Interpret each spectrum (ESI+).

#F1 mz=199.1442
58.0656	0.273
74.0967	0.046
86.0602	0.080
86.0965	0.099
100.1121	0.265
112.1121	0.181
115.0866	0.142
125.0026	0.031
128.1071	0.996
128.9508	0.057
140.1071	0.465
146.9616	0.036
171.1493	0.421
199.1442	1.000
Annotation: Ion C10H19N2O2+, likely [M+H]+ of C10H18N2O2; structure open. Elutes at 118 s.
Possible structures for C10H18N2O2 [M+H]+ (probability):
3-butan-2-yl-1,6-dimethylpiperazine-2,5-dione, CCC(C)C1NC(=O)C(C)N(C)C1=O (0.18)
6-butan-2-yl-1,3-dimethylpiperazine-2,5-dione, CCC(C)C1C(=O)NC(C)C(=O)N1C (0.15)
1,3-dimethyl-6-(2-methylpropyl)piperazine-2,5-dione, CC(C)CC1C(=O)NC(C)C(=O)N1C (0.12)
6-tert-butyl-1,3-dimethylpiperazine-2,5-dione, CC1NC(=O)C(C(C)(C)C)N(C)C1=O (0.04)
other (0.51)
Annotated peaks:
58.0656 = C3H8N+ (C7H11NO2 lost)
74.0967 = C4H12N+ (C6H7NO2 lost)
86.0602 = C4H8NO+ (C6H11NO lost)
86.0965 = C5H12N+ (C5H7NO2 lost)
100.1121 = C6H14N+ (C4H5NO2 lost)
112.1121 = C7H14N+ (C3H5NO2 lost)
115.0866 = C5H11N2O+ (C5H8O lost)
128.1071 = C7H14NO+ (C3H5NO lost)
140.1071 = C8H14NO+ (C2H5NO lost)
171.1493 = C9H19N2O+ (CO lost)
199.1442 = precursor

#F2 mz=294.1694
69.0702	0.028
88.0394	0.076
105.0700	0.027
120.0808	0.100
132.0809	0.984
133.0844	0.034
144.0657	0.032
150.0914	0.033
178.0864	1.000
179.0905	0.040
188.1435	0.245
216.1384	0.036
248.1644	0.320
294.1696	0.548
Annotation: Ion formula C16H24NO4+; adduct and structure open. Likely class: Carboxylic acids and derivatives. Elutes at 137 s.
Annotated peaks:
88.0394 = C3H6NO2+
120.0808 = C8H10N+ (C8H14O4 lost)
132.0809 = C9H10N+ (C7H14O4 lost)
178.0864 = C10H12NO2+ (C6H12O2 lost)
188.1435 = C13H18N+ (C3H6O4 lost)
248.1644 = C15H22NO2+ (CH2O2 lost)
294.1696 = precursor

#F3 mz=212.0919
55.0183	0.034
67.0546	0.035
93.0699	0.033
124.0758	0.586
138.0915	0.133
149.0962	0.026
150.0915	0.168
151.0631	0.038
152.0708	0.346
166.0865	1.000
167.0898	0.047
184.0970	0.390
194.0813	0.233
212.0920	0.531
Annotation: Ion C10H14NO4+, likely [M+H]+ of C10H13NO4; structure open. Elutes at 130 s.
Annotated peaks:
124.0758 = C7H10NO+ (C3H4O3 lost)
138.0915 = C8H12NO+ (C2H2O3 lost)
150.0915 = C9H12NO+ (CH2O3 lost)
152.0708 = C8H10NO2+ (C2H4O2 lost)
166.0865 = C9H12NO2+ (CH2O2 lost)
184.0970 = C9H14NO3+ (CO lost)
194.0813 = C10H12NO3+ (H2O lost)
212.0920 = precursor

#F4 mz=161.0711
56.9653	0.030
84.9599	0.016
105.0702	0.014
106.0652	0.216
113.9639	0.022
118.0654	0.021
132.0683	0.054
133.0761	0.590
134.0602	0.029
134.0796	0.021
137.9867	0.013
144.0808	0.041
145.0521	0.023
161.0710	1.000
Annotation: Ion C9H9N2O+, likely [M+H]+ of C9H8N2O; structure open. Elutes at 129 s.
Possible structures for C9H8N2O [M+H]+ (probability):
N-(1H-indol-3-yl)formamide, O=CNc1c[nH]c2ccccc12 (0.20)
4-(1,3-oxazol-5-yl)aniline, Nc1ccc(-c2cnco2)cc1 (0.04)
other (0.76)
Annotated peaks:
106.0652 = C7H8N+ (C2HNO lost)
133.0761 = C8H9N2+ (CO lost)
134.0602 = C8H8NO+ (HCN lost)
161.0710 = precursor

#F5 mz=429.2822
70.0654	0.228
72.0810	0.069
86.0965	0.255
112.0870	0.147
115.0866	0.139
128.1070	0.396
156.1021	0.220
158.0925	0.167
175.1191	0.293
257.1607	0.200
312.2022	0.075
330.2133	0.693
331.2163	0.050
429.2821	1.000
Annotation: Ion C19H37N6O5+, likely [M+H]+ of C19H36N6O5; structure open. Elutes at 125 s.
Annotated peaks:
70.0654 = C4H8N+
72.0810 = C4H10N+
86.0965 = C5H12N+
112.0870 = C5H10N3+
115.0866 = C5H11N2O+
128.1070 = C7H14NO+
156.1021 = C8H14NO2+
158.0925 = C6H12N3O2+
175.1191 = C6H15N4O2+
257.1607 = C11H21N4O3+ (C8H16N2O2 lost)
312.2022 = C14H26N5O3+ (C5H11NO2 lost)
330.2133 = C14H28N5O4+ (C5H9NO lost)
429.2821 = precursor

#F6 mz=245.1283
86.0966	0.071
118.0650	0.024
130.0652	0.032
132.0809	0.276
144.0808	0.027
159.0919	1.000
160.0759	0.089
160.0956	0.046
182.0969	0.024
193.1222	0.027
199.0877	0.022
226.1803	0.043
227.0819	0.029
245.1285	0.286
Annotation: Ion formula C14H17N2O2+; adduct and structure open. Elutes at 139 s.
Annotated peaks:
86.0966 = C5H12N+ (C9H5NO2 lost)
132.0809 = C9H10N+ (C5H7NO2 lost)
159.0919 = C10H11N2+ (C4H6O2 lost)
160.0759 = C10H10NO+ (C4H7NO lost)
245.1285 = precursor

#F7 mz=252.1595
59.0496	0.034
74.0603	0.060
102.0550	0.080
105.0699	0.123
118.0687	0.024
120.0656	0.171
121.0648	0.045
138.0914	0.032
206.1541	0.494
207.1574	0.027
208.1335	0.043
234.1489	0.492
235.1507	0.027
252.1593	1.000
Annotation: Ion C14H22NO3+, likely [M+H]+ of C14H21NO3; structure open. Elutes at 132 s.
Possible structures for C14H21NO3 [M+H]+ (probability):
CC(C)CC(NCCc1ccc(O)cc1)C(=O)O (0.10)
8-(5-hydroxy-6-methyl-2-pyridinyl)octanoic acid, Cc1nc(CCCCCCCC(=O)O)ccc1O (0.06)
2-[(2-hydroxy-2-phenylethyl)amino]-4-methylpentanoic acid, CC(C)CC(NCC(O)c1ccccc1)C(=O)O (0.05)
other (0.79)
Annotated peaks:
59.0496 = C3H7O+ (C11H15NO2 lost)
74.0603 = C3H8NO+ (C11H14O2 lost)
102.0550 = C4H8NO2+ (C10H14O lost)
105.0699 = C8H9+ (C6H13NO3 lost)
120.0656 = C4H10NO3+ (C10H12 lost)
121.0648 = C8H9O+ (C6H13NO2 lost)
138.0914 = C8H12NO+ (C6H10O2 lost)
206.1541 = C13H20NO+ (CH2O2 lost)
208.1335 = C12H18NO2+ (C2H4O lost)
234.1489 = C14H20NO2+ (H2O lost)
252.1593 = precursor

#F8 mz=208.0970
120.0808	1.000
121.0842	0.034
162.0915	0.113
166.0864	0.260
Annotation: C11H13NO3, seen as [M+H]+. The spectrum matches N-acetylphenylalanine, CC(=O)NC(Cc1ccccc1)C(=O)O (MSI level 2). Class: Carboxylic acids and derivatives. Elutes at 122 s.
Annotated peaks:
120.0808 = C8H10N+ phenylalanine immonium
162.0915 = C10H12NO+ (CH2O2 lost)
166.0864 = C9H12NO2+ (C2H2O lost)

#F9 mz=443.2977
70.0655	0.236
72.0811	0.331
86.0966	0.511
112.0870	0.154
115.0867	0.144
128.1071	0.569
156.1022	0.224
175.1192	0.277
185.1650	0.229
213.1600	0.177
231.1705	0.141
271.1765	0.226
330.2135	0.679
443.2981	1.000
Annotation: Ion C20H39N6O5+, likely [M+H]+ of C20H38N6O5; structure open. Elutes at 138 s.
Annotated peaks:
70.0655 = C4H8N+
72.0811 = C4H10N+
86.0966 = C5H12N+
112.0870 = C5H10N3+
115.0867 = C5H11N2O+
128.1071 = C7H14NO+
156.1022 = C8H14NO2+
175.1192 = C6H15N4O2+
185.1650 = C10H21N2O+
213.1600 = C11H21N2O2+
231.1705 = C11H23N2O3+
271.1765 = C12H23N4O3+ (C8H16N2O2 lost)
330.2135 = C14H28N5O4+ (C6H11NO lost)
443.2981 = precursor

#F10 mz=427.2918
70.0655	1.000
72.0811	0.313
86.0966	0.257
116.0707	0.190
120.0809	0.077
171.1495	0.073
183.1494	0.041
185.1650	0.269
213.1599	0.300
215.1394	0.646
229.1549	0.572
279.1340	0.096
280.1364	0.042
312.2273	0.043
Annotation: Ion C21H39N4O5+, likely [M+H]+ of C21H38N4O5; structure open. Likely class: Polypeptides. Elutes at 121 s.
Possible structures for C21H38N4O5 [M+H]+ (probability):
CC(C)CC(NC(=O)C(N)C(C)C)C(=O)N1CCCC1C(=O)NC(C(=O)O)C(C)C (0.15)
CCC(C)C(NC(=O)C(N)C(C)C)C(=O)N1CCCC1C(=O)NC(C(=O)O)C(C)C (in silico) (0.07)
other (0.78)
Annotated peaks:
70.0655 = C4H8N+
72.0811 = C4H10N+
86.0966 = C5H12N+
116.0707 = C5H10NO2+
120.0809 = C8H10N+
171.1495 = C9H19N2O+
183.1494 = C10H19N2O+
185.1650 = C10H21N2O+
213.1599 = C11H21N2O2+
215.1394 = C10H19N2O3+
229.1549 = C11H21N2O3+ (C10H18N2O2 lost)
312.2273 = C16H30N3O3+ (C5H9NO2 lost)

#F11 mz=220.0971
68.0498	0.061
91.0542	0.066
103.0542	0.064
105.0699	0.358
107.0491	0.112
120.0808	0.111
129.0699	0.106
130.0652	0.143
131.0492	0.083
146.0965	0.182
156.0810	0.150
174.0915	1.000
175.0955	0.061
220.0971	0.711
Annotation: Ion formula C12H14NO3+; adduct and structure open. Likely class: Carboxylic acids and derivatives. Elutes at 126 s.
Annotated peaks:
68.0498 = C4H6N+ (C8H8O3 lost)
91.0542 = C7H7+ (C5H7NO3 lost)
103.0542 = C8H7+ (C4H7NO3 lost)
105.0699 = C8H9+ (C4H5NO3 lost)
107.0491 = C7H7O+ (C5H7NO2 lost)
120.0808 = C8H10N+ (C4H4O3 lost)
129.0699 = C10H9+ (C2H5NO3 lost)
130.0652 = C9H8N+ (C3H6O3 lost)
131.0492 = C9H7O+ (C3H7NO2 lost)
146.0965 = C10H12N+ (C2H2O3 lost)
156.0810 = C11H10N+ (CH2O2 + H2O lost)
174.0915 = C11H12NO+ (CH2O2 lost)
220.0971 = precursor

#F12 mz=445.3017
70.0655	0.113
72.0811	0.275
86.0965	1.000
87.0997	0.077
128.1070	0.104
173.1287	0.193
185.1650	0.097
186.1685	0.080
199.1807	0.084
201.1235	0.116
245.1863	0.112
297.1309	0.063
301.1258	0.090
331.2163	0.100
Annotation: Ion C21H41N4O6+, likely [M+H]+ of C21H40N4O6; structure open. Elutes at 137 s.
Annotated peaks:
70.0655 = C4H8N+
72.0811 = C4H10N+
86.0965 = C5H12N+
128.1070 = C7H14NO+
173.1287 = C8H17N2O2+
185.1650 = C10H21N2O+
199.1807 = C11H23N2O+
201.1235 = C9H17N2O3+
245.1863 = C12H25N2O3+
331.2163 = C20H29NO3+•

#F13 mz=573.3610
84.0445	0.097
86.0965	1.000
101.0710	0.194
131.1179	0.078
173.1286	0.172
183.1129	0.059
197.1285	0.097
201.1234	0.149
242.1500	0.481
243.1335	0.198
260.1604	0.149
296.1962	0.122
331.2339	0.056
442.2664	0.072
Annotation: Ion C26H49N6O8+, likely [M+H]+ of C26H48N6O8; structure open. Likely class: Carboxylic acids and derivatives. Elutes at 134 s.
Annotated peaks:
84.0445 = C4H6NO+
86.0965 = C5H12N+
101.0710 = C4H9N2O+
131.1179 = C6H15N2O+
173.1286 = C8H17N2O2+
183.1129 = C9H15N2O2+
197.1285 = C10H17N2O2+
201.1234 = C9H17N2O3+
242.1500 = C11H20N3O3+
243.1335 = C11H19N2O4+
260.1604 = C11H22N3O4+
296.1962 = C15H26N3O3+
331.2339 = C15H31N4O4+
442.2664 = C20H36N5O6+ (C6H13NO2 lost)

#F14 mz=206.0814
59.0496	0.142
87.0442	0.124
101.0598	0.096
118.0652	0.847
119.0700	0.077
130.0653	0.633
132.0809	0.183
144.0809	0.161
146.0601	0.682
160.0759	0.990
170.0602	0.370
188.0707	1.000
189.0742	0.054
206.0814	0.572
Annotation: Neutral formula C11H11NO3 ([M+H]+); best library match Indolelactic acid, SMILES O=C(O)C(O)Cc1c[nH]c2ccccc12. (Organoheterocyclic compounds / Indoles and derivatives). Elutes at 127 s.
Annotated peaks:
118.0652 = C8H8N+ (C3H4O3 lost)
130.0653 = C9H8N+ indolylmethyl (quinolinium)
132.0809 = C9H10N+ (C2H2O3 lost)
144.0809 = C10H10N+ (CH2O3 lost)
146.0601 = C9H8NO+ (C2H4O2 lost)
160.0759 = C10H10NO+ (CH2O2 lost)
170.0602 = C11H8NO+ (2 H2O lost)
188.0707 = C11H10NO2+ (H2O lost)
206.0814 = precursor

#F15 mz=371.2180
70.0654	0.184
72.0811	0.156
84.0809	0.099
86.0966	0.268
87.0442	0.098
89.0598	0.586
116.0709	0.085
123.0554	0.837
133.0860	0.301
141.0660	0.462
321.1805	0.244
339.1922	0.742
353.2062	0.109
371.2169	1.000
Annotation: Ion C18H31N2O6+; neutral C18H30N2O6, RDBE 5; structure open. Elutes at 123 s.
Annotated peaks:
70.0654 = C4H8N+
72.0811 = C4H10N+
84.0809 = C5H10N+
86.0966 = C5H12N+
87.0442 = C4H7O2+
89.0598 = C4H9O2+
116.0709 = C5H10NO2+
123.0554 = C6H7N2O+
133.0860 = C6H13O3+
141.0660 = C6H9N2O2+
321.1805 = C17H25N2O4+ (CH6O2 lost)
339.1922 = C17H27N2O5+ (CH4O lost)
353.2062 = C18H29N2O5+ (H2O lost)
371.2169 = precursor

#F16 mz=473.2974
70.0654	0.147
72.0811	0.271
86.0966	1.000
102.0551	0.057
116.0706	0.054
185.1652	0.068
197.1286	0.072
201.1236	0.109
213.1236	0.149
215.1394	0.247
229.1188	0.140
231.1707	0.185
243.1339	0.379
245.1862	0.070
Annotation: Ion C22H41N4O7+, likely [M+H]+ of C22H40N4O7; structure open. Elutes at 130 s.
Annotated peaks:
70.0654 = C4H8N+
72.0811 = C4H10N+
86.0966 = C5H12N+
102.0551 = C4H8NO2+
116.0706 = C5H10NO2+
185.1652 = C10H21N2O+
197.1286 = C10H17N2O2+
201.1236 = C9H17N2O3+
213.1236 = C10H17N2O3+
215.1394 = C10H19N2O3+
229.1188 = C10H17N2O4+
231.1707 = C11H23N2O3+
243.1339 = C11H19N2O4+
245.1862 = C12H25N2O3+

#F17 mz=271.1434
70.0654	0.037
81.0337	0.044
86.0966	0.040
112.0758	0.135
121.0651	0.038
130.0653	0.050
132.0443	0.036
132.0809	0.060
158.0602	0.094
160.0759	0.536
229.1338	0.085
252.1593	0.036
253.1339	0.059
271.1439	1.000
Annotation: Ion C16H19N2O2+, likely [M+H]+ of C16H18N2O2; structure open. Elutes at 133 s.
Annotated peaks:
70.0654 = C4H8N+
81.0337 = C5H5O+ (C11H14N2O lost)
86.0966 = C5H12N+ (C11H7NO2 lost)
112.0758 = C6H10NO+ (C10H9NO lost)
121.0651 = C8H9O+ (C8H10N2O lost)
130.0653 = C9H8N+ (C7H11NO2 lost)
132.0443 = C8H6NO+ (C8H13NO lost)
132.0809 = C9H10N+ (C7H9NO2 lost)
158.0602 = C10H8NO+ (C6H11NO lost)
160.0759 = C10H10NO+ (C6H9NO lost)
229.1338 = C14H17N2O+ (C2H2O lost)
253.1339 = C16H17N2O+ (H2O lost)
271.1439 = precursor

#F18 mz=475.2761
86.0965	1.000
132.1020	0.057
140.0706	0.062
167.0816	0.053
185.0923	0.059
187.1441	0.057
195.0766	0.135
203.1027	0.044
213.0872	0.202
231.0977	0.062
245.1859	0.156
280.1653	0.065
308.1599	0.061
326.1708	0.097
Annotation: Ion C21H39N4O8+, likely [M+H]+ of C21H38N4O8; structure open. Likely class: Polypeptides. Elutes at 139 s.
Annotated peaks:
86.0965 = C5H12N+
132.1020 = C6H14NO2+
140.0706 = C7H10NO2+
167.0816 = C8H11N2O2+
185.0923 = C8H13N2O3+
187.1441 = C9H19N2O2+
195.0766 = C9H11N2O3+
203.1027 = C8H15N2O4+
213.0872 = C9H13N2O4+
231.0977 = C9H15N2O5+
245.1859 = C12H25N2O3+
280.1653 = C14H22N3O3+ (C7H17NO5 lost)
326.1708 = C15H24N3O5+ (C6H15NO3 lost)

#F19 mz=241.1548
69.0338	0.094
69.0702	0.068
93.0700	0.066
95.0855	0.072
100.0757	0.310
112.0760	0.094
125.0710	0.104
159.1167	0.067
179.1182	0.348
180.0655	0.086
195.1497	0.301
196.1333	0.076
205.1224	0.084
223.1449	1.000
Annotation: Ion C12H21N2O3+, likely [M+H]+ of C12H20N2O3; structure open. Elutes at 134 s.
Annotated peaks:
69.0338 = C4H5O+ (C8H16N2O2 lost)
69.0702 = C5H9+ (C7H12N2O3 lost)
93.0700 = C7H9+ (C5H12N2O3 lost)
95.0855 = C7H11+ (C5H10N2O3 lost)
100.0757 = C5H10NO+ (C7H11NO2 lost)
112.0760 = C6H10NO+ (C6H11NO2 lost)
125.0710 = C6H9N2O+ (C6H12O2 lost)
179.1182 = C10H15N2O+ (C2H6O2 lost)
195.1497 = C11H19N2O+ (CH2O2 lost)
196.1333 = C11H18NO2+ (CH3NO lost)
223.1449 = C12H19N2O2+ (H2O lost)

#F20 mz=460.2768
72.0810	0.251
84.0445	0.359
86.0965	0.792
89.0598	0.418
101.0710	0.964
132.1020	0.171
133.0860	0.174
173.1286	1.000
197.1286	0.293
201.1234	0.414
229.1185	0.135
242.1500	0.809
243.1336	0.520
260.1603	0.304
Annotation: Ion C20H38N5O7+, likely [M+H]+ of C20H37N5O7; structure open. Elutes at 117 s.
Annotated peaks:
72.0810 = C4H10N+
84.0445 = C4H6NO+
86.0965 = C5H12N+
89.0598 = C4H9O2+
101.0710 = C4H9N2O+
132.1020 = C6H14NO2+
133.0860 = C6H13O3+
173.1286 = C8H17N2O2+
197.1286 = C10H17N2O2+
201.1234 = C9H17N2O3+
229.1185 = C10H17N2O4+
242.1500 = C11H20N3O3+
243.1336 = C11H19N2O4+
260.1603 = C11H22N3O4+

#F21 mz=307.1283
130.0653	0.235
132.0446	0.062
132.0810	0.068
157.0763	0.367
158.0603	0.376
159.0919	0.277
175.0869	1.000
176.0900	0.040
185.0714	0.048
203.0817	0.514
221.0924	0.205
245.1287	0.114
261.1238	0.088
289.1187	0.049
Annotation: Ion C15H19N2O5+, likely [M+H]+ of C15H18N2O5; structure open. Elutes at 122 s.
Annotated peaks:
130.0653 = C9H8N+ (C6H11NO5 lost)
132.0446 = C8H6NO+ (C7H13NO4 lost)
132.0810 = C9H10N+ (C6H9NO5 lost)
157.0763 = C10H9N2+ (C5H10O5 lost)
158.0603 = C10H8NO+ (C5H11NO4 lost)
159.0919 = C10H11N2+ (C5H8O5 lost)
175.0869 = C10H11N2O+ (C5H8O4 lost)
185.0714 = C11H9N2O+ (C4H10O4 lost)
203.0817 = C11H11N2O2+ (C4H8O3 lost)
221.0924 = C11H13N2O3+ (C4H6O2 lost)
245.1287 = C14H17N2O2+ (CH2O3 lost)
261.1238 = C14H17N2O3+ (CH2O2 lost)
289.1187 = C15H17N2O4+ (H2O lost)

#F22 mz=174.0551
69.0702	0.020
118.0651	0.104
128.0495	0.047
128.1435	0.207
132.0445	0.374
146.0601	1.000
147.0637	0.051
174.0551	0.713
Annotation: Ion formula C10H8NO2+; adduct and structure open. Likely class: Indoles and derivatives. Elutes at 129 s.
Annotated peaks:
118.0651 = C8H8N+ (C2O2 lost)
128.0495 = C9H6N+ (CH2O2 lost)
132.0445 = C8H6NO+ (C2H2O lost)
146.0601 = C9H8NO+ (CO lost)
174.0551 = precursor

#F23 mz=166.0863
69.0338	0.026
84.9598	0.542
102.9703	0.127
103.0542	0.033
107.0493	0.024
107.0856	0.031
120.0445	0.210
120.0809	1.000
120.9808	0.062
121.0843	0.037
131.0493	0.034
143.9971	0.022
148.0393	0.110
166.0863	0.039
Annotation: Ion formula C9H12NO2+; adduct and structure open. Possibly formed in the source. Elutes at 122 s.
Annotated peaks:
120.0445 = C7H6NO+ (C2H6O lost)
120.0809 = C8H10N+ (CH2O2 lost)
166.0863 = precursor

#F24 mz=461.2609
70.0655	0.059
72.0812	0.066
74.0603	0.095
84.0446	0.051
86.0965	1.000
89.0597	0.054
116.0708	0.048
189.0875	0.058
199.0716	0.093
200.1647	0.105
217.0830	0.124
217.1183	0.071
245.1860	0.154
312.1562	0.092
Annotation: Ion C20H37N4O8+, likely [M+H]+ of C20H36N4O8; structure open. Likely class: Polypeptides. Elutes at 140 s.
Annotated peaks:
70.0655 = C4H8N+
72.0812 = C4H10N+
74.0603 = C3H8NO+
84.0446 = C4H6NO+
86.0965 = C5H12N+
89.0597 = C4H9O2+
116.0708 = C5H10NO2+
189.0875 = C7H13N2O4+
199.0716 = C8H11N2O4+
200.1647 = C11H22NO2+
217.0830 = C8H13N2O5+
217.1183 = C9H17N2O4+
245.1860 = C12H25N2O3+
312.1562 = C14H22N3O5+ (C6H15NO3 lost)

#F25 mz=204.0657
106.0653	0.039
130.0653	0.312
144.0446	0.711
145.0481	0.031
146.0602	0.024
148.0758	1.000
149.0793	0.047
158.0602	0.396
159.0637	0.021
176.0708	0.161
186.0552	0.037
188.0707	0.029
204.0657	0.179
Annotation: Ion C11H10NO3+, likely [M+H]+ of C11H9NO3; structure open. Elutes at 129 s.
Possible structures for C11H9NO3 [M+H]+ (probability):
Indole-3-pyrubate, O=C(O)C(=O)Cc1c[nH]c2ccccc12 (0.17)
other (0.83)
Annotated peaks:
130.0653 = C9H8N+ (C2H2O3 lost)
144.0446 = C9H6NO+ (C2H4O2 lost)
148.0758 = C9H10NO+ (C2O2 lost)
158.0602 = C10H8NO+ (CH2O2 lost)
176.0708 = C10H10NO2+ (CO lost)
204.0657 = precursor

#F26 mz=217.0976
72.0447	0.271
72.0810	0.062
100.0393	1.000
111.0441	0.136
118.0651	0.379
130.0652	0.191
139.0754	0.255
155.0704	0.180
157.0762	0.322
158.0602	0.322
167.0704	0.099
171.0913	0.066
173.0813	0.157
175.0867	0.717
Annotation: Ion formula C12H13N2O2+; adduct and structure open. Likely class: Indoles and derivatives. Elutes at 127 s.
Annotated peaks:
72.0447 = C3H6NO+ (C9H7NO lost)
100.0393 = C4H6NO2+ (C8H7N lost)
111.0441 = C6H7O2+ (C6H6N2 lost)
118.0651 = C8H8N+ (C4H5NO2 lost)
130.0652 = C9H8N+ (C3H5NO2 lost)
139.0754 = C8H11O2+ (C4H2N2 lost)
157.0762 = C10H9N2+ (C2H4O2 lost)
158.0602 = C10H8NO+ (C2H5NO lost)
171.0913 = C11H11N2+ (CH2O2 lost)
175.0867 = C10H11N2O+ (C2H2O lost)

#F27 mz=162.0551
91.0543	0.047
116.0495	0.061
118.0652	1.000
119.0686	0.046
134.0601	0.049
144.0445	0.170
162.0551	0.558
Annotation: C9H7NO2, seen as [M+H]+. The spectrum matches Indole-3-carboxylic acid, c1cccc2c(C(=O)O)c[nH]c12 (MSI level 2). Compound class: Organoheterocyclic compounds > Indoles and derivatives. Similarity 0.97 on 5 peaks. Elutes at 132 s.
Annotated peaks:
91.0543 = C7H7+ (C2HNO2 lost)
116.0495 = C8H6N+ (CH2O2 lost)
118.0652 = C8H8N+ (CO2 lost)
134.0601 = C8H8NO+ (CO lost)
144.0445 = C9H6NO+ (H2O lost)
162.0551 = precursor

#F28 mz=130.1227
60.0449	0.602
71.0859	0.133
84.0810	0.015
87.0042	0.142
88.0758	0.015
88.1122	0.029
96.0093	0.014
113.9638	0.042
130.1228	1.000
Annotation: Ion C7H16NO+, likely [M+H]+ of C7H15NO; structure open. Elutes at 127 s.
Possible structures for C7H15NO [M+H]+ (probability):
N-pentylacetamide, CCCCCNC(C)=O (0.07)
N-(3-Methylbutyl)acetamide, CC(=O)NCCC(C)C (0.04)
other (0.89)
Annotated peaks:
60.0449 = C2H6NO+ (C5H10 lost)
71.0859 = C5H11+ (C2H5NO lost)
88.1122 = C5H14N+ (C2H2O lost)
130.1228 = precursor

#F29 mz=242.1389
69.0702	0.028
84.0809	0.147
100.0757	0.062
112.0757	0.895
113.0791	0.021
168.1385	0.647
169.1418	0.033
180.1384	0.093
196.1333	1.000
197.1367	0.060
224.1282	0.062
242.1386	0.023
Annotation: Ion formula C12H20NO4+; adduct and structure open. Elutes at 130 s.
Annotated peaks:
84.0809 = C5H10N+ (C7H10O4 lost)
100.0757 = C5H10NO+ (C7H10O3 lost)
112.0757 = C6H10NO+ (C6H10O3 lost)
168.1385 = C10H18NO+ (C2H2O3 lost)
180.1384 = C11H18NO+ (CH2O3 lost)
196.1333 = C11H18NO2+ (CH2O2 lost)
224.1282 = C12H18NO3+ (H2O lost)
242.1386 = precursor

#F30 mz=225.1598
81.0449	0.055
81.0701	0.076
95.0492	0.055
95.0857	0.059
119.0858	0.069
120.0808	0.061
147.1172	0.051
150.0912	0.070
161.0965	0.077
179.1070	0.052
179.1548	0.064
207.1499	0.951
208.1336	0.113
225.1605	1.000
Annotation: Ion C12H21N2O2+, likely [M+H]+ of C12H20N2O2; structure open. Elutes at 129 s.
Possible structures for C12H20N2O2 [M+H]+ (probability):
8-(1-methylimidazol-2-yl)octanoic acid, Cn1ccnc1CCCCCCCC(=O)O (0.34)
9-(1H-imidazol-2-yl)nonanoic acid, O=C(O)CCCCCCCCc1ncc[nH]1 (0.04)
other (0.62)
Annotated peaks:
81.0449 = C4H5N2+ (C8H16O2 lost)
81.0701 = C6H9+ (C6H12N2O2 lost)
95.0492 = C6H7O+ (C6H14N2O lost)
95.0857 = C7H11+ (C5H10N2O2 lost)
119.0858 = C9H11+ (C3H10N2O2 lost)
120.0808 = C8H10N+ (C4H11NO2 lost)
147.1172 = C11H15+ (CH6N2O2 lost)
150.0912 = C9H12NO+ (C3H9NO lost)
161.0965 = C11H13O+ (CH8N2O lost)
179.1070 = C11H15O2+ (CH6N2 lost)
179.1548 = C11H19N2+ (CH2O2 lost)
207.1499 = C12H19N2O+ (H2O lost)
208.1336 = C12H18NO2+ (NH3 lost)
225.1605 = precursor

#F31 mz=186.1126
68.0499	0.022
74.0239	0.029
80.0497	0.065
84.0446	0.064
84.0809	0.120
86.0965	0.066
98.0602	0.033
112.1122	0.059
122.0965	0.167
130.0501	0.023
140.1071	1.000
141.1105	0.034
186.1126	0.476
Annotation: Ion formula C9H16NO3+; adduct and structure open. Likely class: Carboxylic acids and derivatives. Elutes at 120 s.
Annotated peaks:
80.0497 = C5H6N+ (C4H10O3 lost)
84.0446 = C4H6NO+ (C5H10O2 lost)
84.0809 = C5H10N+ (C4H6O3 lost)
86.0965 = C5H12N+ (C4H4O3 lost)
112.1122 = C7H14N+ (C2H2O3 lost)
122.0965 = C8H12N+ (CH2O2 + H2O lost)
140.1071 = C8H14NO+ (CH2O2 lost)
186.1126 = precursor

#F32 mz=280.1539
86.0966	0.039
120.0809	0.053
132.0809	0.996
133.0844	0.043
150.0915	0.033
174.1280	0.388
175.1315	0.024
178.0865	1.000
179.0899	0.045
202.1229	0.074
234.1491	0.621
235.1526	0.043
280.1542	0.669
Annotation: Ion formula C15H22NO4+; adduct and structure open. Likely class: Carboxylic acids and derivatives. Elutes at 122 s.
Annotated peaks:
120.0809 = C8H10N+ (C7H12O4 lost)
132.0809 = C9H10N+ (C6H12O4 lost)
174.1280 = C12H16N+ (C3H6O4 lost)
178.0865 = C10H12NO2+ (C5H10O2 lost)
202.1229 = C13H16NO+ (C2H6O3 lost)
234.1491 = C14H20NO2+ (CH2O2 lost)
280.1542 = precursor

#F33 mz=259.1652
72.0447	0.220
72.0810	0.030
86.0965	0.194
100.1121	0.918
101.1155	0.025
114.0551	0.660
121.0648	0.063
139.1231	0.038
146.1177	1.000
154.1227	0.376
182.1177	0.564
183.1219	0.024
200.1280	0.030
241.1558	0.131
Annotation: Ion C12H23N2O4+, likely [M+H]+ of C12H22N2O4; structure open. Elutes at 127 s.
Annotated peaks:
72.0447 = C3H6NO+ (C9H17NO3 lost)
86.0965 = C5H12N+ (C7H11NO4 lost)
100.1121 = C6H14N+ (C6H9NO4 lost)
114.0551 = C5H8NO2+ (C7H15NO2 lost)
121.0648 = C8H9O+ (C4H14N2O3 lost)
146.1177 = C7H16NO2+ (C5H7NO2 lost)
154.1227 = C9H16NO+ (C3H7NO3 lost)
182.1177 = C10H16NO2+ (C2H7NO2 lost)
241.1558 = C12H21N2O3+ (H2O lost)

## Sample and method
Source given for the study: environmental samples
MS platform: Q Exactive
Preparation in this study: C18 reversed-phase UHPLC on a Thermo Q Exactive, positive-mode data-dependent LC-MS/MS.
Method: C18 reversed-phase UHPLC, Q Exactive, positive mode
Title: EMP 500 Metabolomics
Tags: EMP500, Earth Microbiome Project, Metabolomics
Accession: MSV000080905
